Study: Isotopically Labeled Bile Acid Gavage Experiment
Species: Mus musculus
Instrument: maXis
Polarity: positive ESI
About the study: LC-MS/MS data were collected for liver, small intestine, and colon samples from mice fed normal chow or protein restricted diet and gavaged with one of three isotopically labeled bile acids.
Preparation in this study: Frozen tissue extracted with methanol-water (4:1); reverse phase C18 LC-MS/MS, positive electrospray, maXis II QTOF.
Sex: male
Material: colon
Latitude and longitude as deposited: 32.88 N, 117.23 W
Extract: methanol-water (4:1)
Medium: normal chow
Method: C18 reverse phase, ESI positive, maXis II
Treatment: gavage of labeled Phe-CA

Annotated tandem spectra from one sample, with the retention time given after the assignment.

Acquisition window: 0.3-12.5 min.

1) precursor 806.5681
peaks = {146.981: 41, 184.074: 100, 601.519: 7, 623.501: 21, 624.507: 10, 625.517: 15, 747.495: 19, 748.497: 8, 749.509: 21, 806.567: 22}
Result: Likely formula C46H80NO8P ([M+H]+, ion C46H81NO8P+). Class: Glycerophospholipids. Retention 9.08 min.
Peak formulas, by exact mass: 806.567 C46H81NO8P+ (precursor); 747.495 C43H72O8P+; 601.519 C39H69O4+; 184.074 C5H15NO4P+

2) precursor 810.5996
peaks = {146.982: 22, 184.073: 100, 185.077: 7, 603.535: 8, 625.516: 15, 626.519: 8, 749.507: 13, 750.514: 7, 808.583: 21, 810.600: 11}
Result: Likely formula C46H84NO8P ([M+H]+, ion C46H85NO8P+). Class: Glycerophospholipids. Retention 12.11 min.
Peak formulas, by exact mass: 810.600 C46H85NO8P+ (precursor); 625.516 C34H74O7P+; 603.535 C39H71O4+; 184.073 C5H15NO4P+

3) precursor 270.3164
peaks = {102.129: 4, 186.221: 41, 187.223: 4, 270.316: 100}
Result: Composition C18H40N+; not identified further. Retention 11.35 min.
Peak formulas, by exact mass: 270.316 C18H40N+ (precursor); 186.221 C12H28N+

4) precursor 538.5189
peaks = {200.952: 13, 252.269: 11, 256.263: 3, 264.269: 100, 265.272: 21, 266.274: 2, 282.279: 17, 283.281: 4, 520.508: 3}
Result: [M+H]+ of Cer 18:1;O2/16:0, C34H67NO3 (rule-based lipid annotation). Double-bond positions are not determined. Retention 10.79 min.
Peak formulas, by exact mass: 282.279 C18H36NO+; 264.269 C18H34N+; 252.269 C17H34N+

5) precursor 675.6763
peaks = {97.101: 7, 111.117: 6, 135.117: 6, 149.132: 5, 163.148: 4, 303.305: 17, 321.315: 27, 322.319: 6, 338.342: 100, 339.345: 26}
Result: Composition C44H87N2O2+; not identified further. Class: Fatty Acyls. Retention 9.23 min.
Peak formulas, by exact mass: 338.342 C22H44NO+; 321.315 C22H41O+; 303.305 C22H39+; 163.148 C12H19+; 149.132 C11H17+; 135.117 C10H15+; 111.117 C8H15+; 97.101 C7H13+

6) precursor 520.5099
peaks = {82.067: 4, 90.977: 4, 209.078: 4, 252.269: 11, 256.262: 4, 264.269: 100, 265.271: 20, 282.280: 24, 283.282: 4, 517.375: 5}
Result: [M+H-H2O]+ of Cer 18:1;O2/16:0, C34H67NO3 (rule-based lipid annotation). Double-bond positions are not determined. Retention 10.80 min.
Peak formulas, by exact mass: 282.280 C18H36NO+; 264.269 C18H34N+; 252.269 C17H34N+

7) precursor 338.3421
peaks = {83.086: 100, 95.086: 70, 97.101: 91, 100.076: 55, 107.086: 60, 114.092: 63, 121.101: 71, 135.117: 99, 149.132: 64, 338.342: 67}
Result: Composition C22H44NO+; not identified further. Class: Fatty Acyls. Retention 9.21 min.
Peak formulas, by exact mass: 338.342 C22H44NO+ (precursor); 149.132 C11H17+; 135.117 C10H15+; 121.101 C9H13+; 114.092 C6H12NO+; 107.086 C8H11+; 100.076 C5H10NO+; 97.101 C7H13+; 95.086 C7H11+; 83.086 C6H11+

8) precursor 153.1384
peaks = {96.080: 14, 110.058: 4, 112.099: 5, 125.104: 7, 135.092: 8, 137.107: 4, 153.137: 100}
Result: Composition C9H17N2+; not identified further. Class: Azepanes. Retention 12.06 min.
Peak formulas, by exact mass: 153.137 C9H17N2+ (precursor); 137.107 C8H13N2+; 96.080 C6H10N+
